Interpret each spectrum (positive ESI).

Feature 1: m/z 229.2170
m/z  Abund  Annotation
229.2171  100  precursor
89.0578  12
85.1012  9  C6H13+
117.0890  9  C6H13O2+
135.1124  7
103.0767  6  C5H11O2+
87.0507  6
187.1715  5
83.0488  5  C5H7O+
169.1420  5
83.0843  4  C6H11+
185.1533  3  C11H21O2+ loss of C3H8
123.1191  3
191.1765  3
97.1055  3
143.1075  3  C8H15O2+ loss of C6H14
148.0614  2
192.1864  2
103.1272  1
Result: Likely formula C14H28O2 ([M+H]+, ion C14H29O2+). Likely class: Fatty Acyls. Elutes at 7.0 min.
Possible structures for C14H28O2 [M+H]+ (probability): Ethyl dodecanoate, CCCCCCCCCCCC(=O)OCC 0.36; Myristic acid, CCCCCCCCCCCCCC(=O)O 0.10; Dodecyl acetate, CCCCCCCCCCCCOC(C)=O 0.07; 7,11-dimethyldodecanoic acid, CC(C)CCCC(C)CCCCCC(=O)O 0.06; other 0.41

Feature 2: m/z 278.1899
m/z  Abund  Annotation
278.1919  100  precursor
233.1329  32  C18H17+ loss of C2H7N
191.0838  14  C15H11+ loss of C5H13N
179.0883  11
218.1044  9
163.1473  8  C12H19+
204.0986  6
156.0876  6
235.1333  6
155.0896  6
217.0892  6
80.9456  5
193.0968  5
105.0698  5  C8H9+
254.9985  4
178.0753  4
233.0159  4
231.1212  3
274.9049  2
233.1990  2
113.1401  2
233.2683  2
266.9069  2
268.0000  2
Result: Composition C20H24N+; not identified further. Elutes at 4.2 min.

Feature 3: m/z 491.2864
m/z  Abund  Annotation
229.1546  100  C11H21N2O3+
230.1560  14
235.1457  11
491.2838  9
245.1290  5
233.1311  5  C18H17+
489.2796  4
183.1465  4
136.0762  3
263.1334  3
215.1530  2
199.0996  2
259.1201  2
296.1928  2
129.0603  2
236.1312  2
137.0732  2
331.0555  2
261.1425  2
211.1443  1
228.1311  1
400.1992  1
191.0650  1
213.1559  1
246.1181  1
334.1777  1
226.1147  1
344.1704  1
229.0955  1
346.2407  1
395.1617  1
478.3834  1
232.1185  1
231.1563  1
362.2028  1
Result: Likely formula C25H38N4O6 ([M+H]+, ion C25H39N4O6+). Likely class: Carboxylic acids and derivatives. Elutes at 2.7 min.
Possible structures for C25H38N4O6 [M+H]+ (probability): tyrosyl-l-valyl-l-prolyl-l-leucine, CC(C)CC(NC(=O)C1CCCN1C(=O)C(NC(=O)C(N)Cc1ccc(O)cc1)C(C)C)C(=O)O 0.46; CCC(C)C(NC(=O)C1CCCN1C(=O)C(NC(=O)C(N)Cc1ccc(O)cc1)C(C)C)C(=O)O (in silico) 0.09; other 0.45

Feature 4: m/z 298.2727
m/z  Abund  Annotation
257.2472  100  C16H33O2+ loss of C2H3N
239.2361  54  C16H31O+ loss of C2H5NO
258.2528  23
275.2541  17
137.1338  13
240.2380  12
95.0921  9
257.2151  9
163.1520  7
241.2349  6
221.2299  6
181.9468  6
173.1525  5  C10H21O2+
276.2699  4
157.1574  4  C10H21O+
197.1893  3
Result: Composition C18H36NO2+; not identified further. Elutes at 7.6 min.

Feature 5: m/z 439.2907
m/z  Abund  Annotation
439.2906  100  precursor
326.2058  44  C16H28N3O4+
211.1407  41  C6H19N4O4+
229.1541  37  C11H21N2O3+
183.1490  14  C10H19N2O+
327.2102  14
230.1660  8
215.1423  5  C15H19O+
196.1436  5  C10H18N3O+
174.1368  4
120.0814  4  C8H10N+
129.1265  4  C8H17O+
181.1047  3
257.1367  3  C13H21O5+
305.1171  3
334.2061  3
229.0808  3  C9H13N2O5+
331.1636  3
275.1591  3  C12H23N2O5+
338.1092  3
155.1523  3  C9H19N2+
195.0875  3  C8H11N4O2+
101.0571  3
195.1153  3  C15H15+
192.0678  2
252.1387  2
327.1708  2
261.0164  2
266.9735  2
166.0501  2  C8H8NO3+
209.0957  2  C15H13O+
393.2666  2
409.2274  2
231.1116  2
140.0830  2
437.2389  2
Result: Likely formula C22H38N4O5 ([M+H]+, ion C22H39N4O5+). Likely class: Polypeptides. Elutes at 2.8 min.
Possible structures for C22H38N4O5 [M+H]+ (probability): CC(C)CC(N)C(=O)N1CCCC1C(=O)N1CCCC1C(=O)NC(CC(C)C)C(=O)O 0.09; CCC(C)C(N)C(=O)N1CCCC1C(=O)N1CCCC1C(=O)NC(CC(C)C)C(=O)O (in silico) 0.07; CCC(C)C(NC(=O)C1CCCN1C(=O)C1CCCN1C(=O)C(N)CC(C)C)C(=O)O (in silico) 0.04; CCC(C)C(N)C(=O)N1CCCC1C(=O)N1CCCC1C(=O)NC(C(=O)O)C(C)CC (in silico) 0.04; other 0.76

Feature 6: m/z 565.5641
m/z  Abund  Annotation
310.3087  100  C20H40NO+
282.2731  57
565.5686  47  precursor
281.2951  17  C18H37N2+
309.3220  16  C20H41N2+
327.3416  16
299.3053  14  C18H39N2O+
311.3176  12
459.1111  9
240.2169  9
287.1826  9
300.3111  9
283.2830  6
438.2010  6
563.3447  6
397.0544  5
241.1698  5
95.9140  3
272.8511  3
399.0288  3
282.8672  2
Result: Likely formula C36H72N2O2 ([M+H]+, ion C36H73N2O2+). Elutes at 9.1 min.
Possible structures for C36H72N2O2 [M+H]+ (probability): N-[2-(hexadecanoylamino)ethyl]octadecanamide, CCCCCCCCCCCCCCCCCC(=O)NCCNC(=O)CCCCCCCCCCCCCCC 0.56; other 0.44

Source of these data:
Species: Staphylococcus aureus
Mass spectrometer: maXis
Extract: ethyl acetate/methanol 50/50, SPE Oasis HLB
Clinical group: atopic dermatitis
Material: bacterial isolate extract
Study: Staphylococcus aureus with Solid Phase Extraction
